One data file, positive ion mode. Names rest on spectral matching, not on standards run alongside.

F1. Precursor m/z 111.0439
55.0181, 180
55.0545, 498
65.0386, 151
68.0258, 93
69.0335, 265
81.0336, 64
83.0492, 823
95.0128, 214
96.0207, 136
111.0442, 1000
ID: Composition C6H7O2+; not identified further. May be an in-source fragment. Estimated probability 1.00. Observed at 30 s. Energy setting: 60.
Assigned peaks: m/z 111.0442 C6H7O2+ precursor | m/z 96.0207 C5H4O2+• | m/z 95.0128 C5H3O2+ | m/z 83.0492 C5H7O+ | m/z 81.0336 C5H5O+ | m/z 69.0335 C4H5O+ | m/z 65.0386 C5H5+ | m/z 55.0545 C4H7+ | m/z 55.0181 C3H3O+

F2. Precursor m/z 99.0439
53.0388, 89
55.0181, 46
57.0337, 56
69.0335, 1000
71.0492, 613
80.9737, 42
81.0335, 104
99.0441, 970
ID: Composition C5H7O2+; not identified further. Estimated probability 1.00. Observed at 31 s. Energy setting: 60.
Assigned peaks: m/z 99.0441 C5H7O2+ precursor | m/z 81.0335 C5H5O+ | m/z 71.0492 C4H7O+ | m/z 69.0335 C4H5O+ | m/z 57.0337 C3H5O+ | m/z 55.0181 C3H3O+ | m/z 53.0388 C4H5+

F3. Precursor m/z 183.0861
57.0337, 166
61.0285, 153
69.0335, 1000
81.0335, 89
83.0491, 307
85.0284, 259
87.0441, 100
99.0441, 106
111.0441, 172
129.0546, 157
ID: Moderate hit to Mannitol, OCC(O)C(O)C(O)C(O)CO; C6H14O6 as [M+H]+. The formula is firmer than the structure. Regioisomers cannot be ruled out by MS2. Observed at 29 s. Energy setting: 60.
Assigned peaks: m/z 129.0546 C6H9O3+ | m/z 111.0441 C6H7O2+ | m/z 99.0441 C5H7O2+ | m/z 87.0441 C4H7O2+ | m/z 85.0284 C4H5O2+ | m/z 83.0491 C5H7O+ | m/z 81.0335 C5H5O+ | m/z 69.0335 C4H5O+ | m/z 61.0285 C2H5O2+ | m/z 57.0337 C3H5O+

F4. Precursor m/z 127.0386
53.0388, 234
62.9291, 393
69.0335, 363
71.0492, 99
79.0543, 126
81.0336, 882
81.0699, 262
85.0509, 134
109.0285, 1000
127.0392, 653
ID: Composition C6H7O3+; not identified further. Estimated probability 1.00. Observed at 3 s. Energy setting: 60.
Assigned peaks: m/z 127.0392 C6H7O3+ precursor | m/z 109.0285 C6H5O2+ | m/z 81.0336 C5H5O+ | m/z 71.0492 C4H7O+ | m/z 69.0335 C4H5O+ | m/z 53.0388 C4H5+

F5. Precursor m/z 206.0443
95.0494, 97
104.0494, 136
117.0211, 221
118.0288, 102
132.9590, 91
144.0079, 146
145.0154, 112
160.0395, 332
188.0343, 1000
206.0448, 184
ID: Likely formula C10H7NO4 ([M+H]+, ion C10H8NO4+). Estimated probability 0.98. Observed at 8 s. Energy setting: 60.
Assigned peaks: m/z 206.0448 C10H8NO4+ precursor | m/z 188.0343 C10H6NO3+ | m/z 160.0395 C9H6NO2+ | m/z 118.0288 C7H4NO+ | m/z 104.0494 C7H6N+

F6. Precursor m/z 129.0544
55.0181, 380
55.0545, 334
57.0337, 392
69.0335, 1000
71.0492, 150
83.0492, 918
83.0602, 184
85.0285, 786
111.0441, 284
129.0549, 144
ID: Composition C6H9O3+; not identified further. May be an in-source fragment. Estimated probability 1.00. Observed at 29 s. Energy setting: 60.
Assigned peaks: m/z 129.0549 C6H9O3+ precursor | m/z 111.0441 C6H7O2+ | m/z 85.0285 C4H5O2+ | m/z 83.0492 C5H7O+ | m/z 71.0492 C4H7O+ | m/z 69.0335 C4H5O+ | m/z 57.0337 C3H5O+ | m/z 55.0545 C4H7+ | m/z 55.0181 C3H3O+

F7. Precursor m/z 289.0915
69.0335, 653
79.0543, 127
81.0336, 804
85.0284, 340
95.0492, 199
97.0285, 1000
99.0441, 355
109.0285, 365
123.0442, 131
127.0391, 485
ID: Composition C12H17O8+; not identified further. Estimated probability 1.00. Observed at 30 s. Energy setting: 60.
Assigned peaks: m/z 127.0391 C6H7O3+ | m/z 123.0442 C7H7O2+ | m/z 109.0285 C6H5O2+ | m/z 99.0441 C5H7O2+ | m/z 97.0285 C5H5O2+ | m/z 95.0492 C6H7O+ | m/z 85.0284 C4H5O2+ | m/z 81.0336 C5H5O+ | m/z 79.0543 C6H7+ | m/z 69.0335 C4H5O+

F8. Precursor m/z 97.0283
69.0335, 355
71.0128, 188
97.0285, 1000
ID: Composition C5H5O2+; not identified further. Estimated probability 1.00. Observed at 30 s. Energy setting: 60.
Assigned peaks: m/z 97.0285 C5H5O2+ precursor | m/z 71.0128 C3H3O2+ | m/z 69.0335 C4H5O+

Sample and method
Acquired on: Thermo Q Exactive Orbitrap
Method: positive mode, data-dependent top5 MS2
Run type: pooled QC
Sample metadata: material: Plant; chromatography: Reversed phase; ACQUITY UPLC BEH C18 (100 x 2.1mm,1.7um)
Data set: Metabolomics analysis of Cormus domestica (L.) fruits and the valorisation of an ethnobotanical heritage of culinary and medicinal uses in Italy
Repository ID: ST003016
